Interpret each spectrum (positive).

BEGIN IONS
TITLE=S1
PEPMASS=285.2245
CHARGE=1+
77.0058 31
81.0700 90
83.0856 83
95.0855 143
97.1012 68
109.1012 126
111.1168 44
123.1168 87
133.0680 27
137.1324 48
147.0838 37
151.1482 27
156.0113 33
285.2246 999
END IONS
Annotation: Ion C17H33OS+, likely [M+H]+ of C17H32OS; structure open. Estimated probability 0.90. Eluted at 12.7 min.
Peak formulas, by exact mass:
- m/z 77.0058 C2H5OS+
- m/z 81.0700 C6H9+
- m/z 83.0856 C6H11+
- m/z 95.0855 C7H11+
- m/z 97.1012 C7H13+
- m/z 109.1012 C8H13+
- m/z 111.1168 C8H15+
- m/z 123.1168 C9H15+
- m/z 133.0680 C6H13OS+
- m/z 137.1324 C10H17+
- m/z 147.0838 C7H15OS+
- m/z 151.1482 C11H19+
- m/z 285.2246 precursor

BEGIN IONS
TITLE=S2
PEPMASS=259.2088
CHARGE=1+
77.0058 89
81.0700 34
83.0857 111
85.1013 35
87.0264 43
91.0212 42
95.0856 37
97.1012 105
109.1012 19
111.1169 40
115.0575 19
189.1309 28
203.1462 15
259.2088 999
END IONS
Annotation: Ion C15H31OS+, likely [M+H]+ of C15H30OS; structure open. Estimated probability 0.92. Eluted at 12.7 min.
Peak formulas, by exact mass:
- m/z 77.0058 C2H5OS+
- m/z 81.0700 C6H9+
- m/z 83.0857 C6H11+
- m/z 85.1013 C6H13+
- m/z 87.0264 C4H7S+
- m/z 91.0212 C3H7OS+
- m/z 95.0856 C7H11+
- m/z 97.1012 C7H13+
- m/z 109.1012 C8H13+
- m/z 111.1169 C8H15+
- m/z 115.0575 C6H11S+
- m/z 189.1309 C10H21OS+ loss of C5H10
- m/z 203.1462 C11H23OS+ loss of C4H8
- m/z 259.2088 precursor

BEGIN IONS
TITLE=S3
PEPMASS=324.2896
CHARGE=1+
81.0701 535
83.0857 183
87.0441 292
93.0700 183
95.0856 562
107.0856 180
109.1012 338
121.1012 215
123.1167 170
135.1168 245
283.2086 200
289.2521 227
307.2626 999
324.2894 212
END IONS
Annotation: Ion formula C20H38NO2+; adduct and structure open. Estimated probability 1.00. Eluted at 12.6 min.
Peak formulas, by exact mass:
- m/z 81.0701 C6H9+
- m/z 83.0857 C6H11+
- m/z 87.0441 C4H7O2+
- m/z 93.0700 C7H9+
- m/z 95.0856 C7H11+
- m/z 107.0856 C8H11+
- m/z 109.1012 C8H13+
- m/z 121.1012 C9H13+
- m/z 123.1167 C9H15+
- m/z 135.1168 C10H15+
- m/z 289.2521 C20H33O+ loss of H2O + NH3
- m/z 307.2626 C20H35O2+ loss of NH3
- m/z 324.2894 precursor

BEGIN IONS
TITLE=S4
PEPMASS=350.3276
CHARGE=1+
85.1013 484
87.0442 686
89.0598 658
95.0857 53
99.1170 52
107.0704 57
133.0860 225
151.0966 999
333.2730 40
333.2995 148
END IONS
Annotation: Ion C19H44NO4+, likely [M+NH4]+ of C19H40O4; structure open. Likely class: Organooxygen compounds. Estimated probability 0.98. Eluted at 12.6 min.
Peak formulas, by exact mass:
- m/z 85.1013 C6H13+
- m/z 87.0442 C4H7O2+
- m/z 95.0857 C7H11+
- m/z 99.1170 C7H15+
- m/z 107.0704 C4H11O3+
- m/z 151.0966 C6H15O4+
- m/z 333.2995 C19H41O4+ loss of NH3
Chance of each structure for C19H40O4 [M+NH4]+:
- 2-[2-(2-tridecoxyethoxy)ethoxy]ethanol, CCCCCCCCCCCCCOCCOCCOCCO, p=45%
- 2-[2-[2-(11-methyldodecoxy)ethoxy]ethoxy]ethanol, CC(C)CCCCCCCCCCOCCOCCOCCO, p=4%
- something else, p=51%

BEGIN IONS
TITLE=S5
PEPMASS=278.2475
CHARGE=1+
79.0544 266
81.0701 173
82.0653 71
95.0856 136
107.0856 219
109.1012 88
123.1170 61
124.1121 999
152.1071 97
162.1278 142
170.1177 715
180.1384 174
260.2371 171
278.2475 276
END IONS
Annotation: Ion formula C18H32NO+; adduct and structure open. Estimated probability 0.99. Eluted at 12.7 min.
Peak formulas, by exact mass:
- m/z 79.0544 C6H7+
- m/z 81.0701 C6H9+
- m/z 82.0653 C5H8N+
- m/z 95.0856 C7H11+
- m/z 107.0856 C8H11+
- m/z 109.1012 C8H13+
- m/z 123.1170 C9H15+
- m/z 124.1121 C8H14N+
- m/z 152.1071 C9H14NO+
- m/z 162.1278 C11H16N+
- m/z 180.1384 C11H18NO+ loss of C7H14
- m/z 260.2371 C18H30N+ loss of H2O
- m/z 278.2475 precursor

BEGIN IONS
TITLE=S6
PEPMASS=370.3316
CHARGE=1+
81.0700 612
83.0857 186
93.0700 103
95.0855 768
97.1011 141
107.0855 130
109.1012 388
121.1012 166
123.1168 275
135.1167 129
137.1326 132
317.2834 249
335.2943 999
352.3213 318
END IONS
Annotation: Ion formula C22H44NO3+; adduct and structure open. Estimated probability 0.99. Eluted at 12.6 min.
Peak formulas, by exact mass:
- m/z 81.0700 C6H9+
- m/z 83.0857 C6H11+
- m/z 93.0700 C7H9+
- m/z 95.0855 C7H11+
- m/z 97.1011 C7H13+
- m/z 107.0855 C8H11+
- m/z 109.1012 C8H13+
- m/z 121.1012 C9H13+
- m/z 123.1168 C9H15+
- m/z 135.1167 C10H15+
- m/z 137.1326 C10H17+
- m/z 317.2834 C22H37O+ loss of 2 H2O + NH3
- m/z 335.2943 C22H39O2+ loss of H2O + NH3
- m/z 352.3213 C22H42NO2+ loss of H2O

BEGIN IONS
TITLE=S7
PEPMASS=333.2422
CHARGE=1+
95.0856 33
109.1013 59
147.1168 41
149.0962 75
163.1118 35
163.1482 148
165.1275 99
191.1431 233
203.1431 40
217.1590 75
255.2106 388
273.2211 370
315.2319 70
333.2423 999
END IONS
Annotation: Ion formula C21H33O3+; adduct and structure open. Likely class: Prenol lipids. Estimated probability 1.00. Eluted at 12.7 min.
Peak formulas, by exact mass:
- m/z 95.0856 C7H11+
- m/z 109.1013 C8H13+
- m/z 147.1168 C11H15+
- m/z 149.0962 C10H13O+
- m/z 163.1118 C11H15O+
- m/z 163.1482 C12H19+
- m/z 165.1275 C11H17O+
- m/z 191.1431 C13H19O+
- m/z 203.1431 C14H19O+
- m/z 217.1590 C15H21O+
- m/z 255.2106 C19H27+ loss of C2H6O3
- m/z 273.2211 C19H29O+ loss of C2H4O2
- m/z 315.2319 C21H31O2+ loss of H2O
- m/z 333.2423 precursor

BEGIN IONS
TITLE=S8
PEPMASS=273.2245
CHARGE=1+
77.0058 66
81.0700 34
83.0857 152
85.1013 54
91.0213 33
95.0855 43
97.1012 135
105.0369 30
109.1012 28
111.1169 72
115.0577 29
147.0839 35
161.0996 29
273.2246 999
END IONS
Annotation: Ion C16H33OS+, likely [M+H]+ of C16H32OS; structure open. Estimated probability 0.90. Eluted at 12.7 min.
Peak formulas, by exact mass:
- m/z 77.0058 C2H5OS+
- m/z 81.0700 C6H9+
- m/z 83.0857 C6H11+
- m/z 85.1013 C6H13+
- m/z 91.0213 C3H7OS+
- m/z 95.0855 C7H11+
- m/z 97.1012 C7H13+
- m/z 105.0369 C4H9OS+
- m/z 109.1012 C8H13+
- m/z 111.1169 C8H15+
- m/z 115.0577 C6H11S+
- m/z 147.0839 C7H15OS+
- m/z 161.0996 C8H17OS+
- m/z 273.2246 precursor
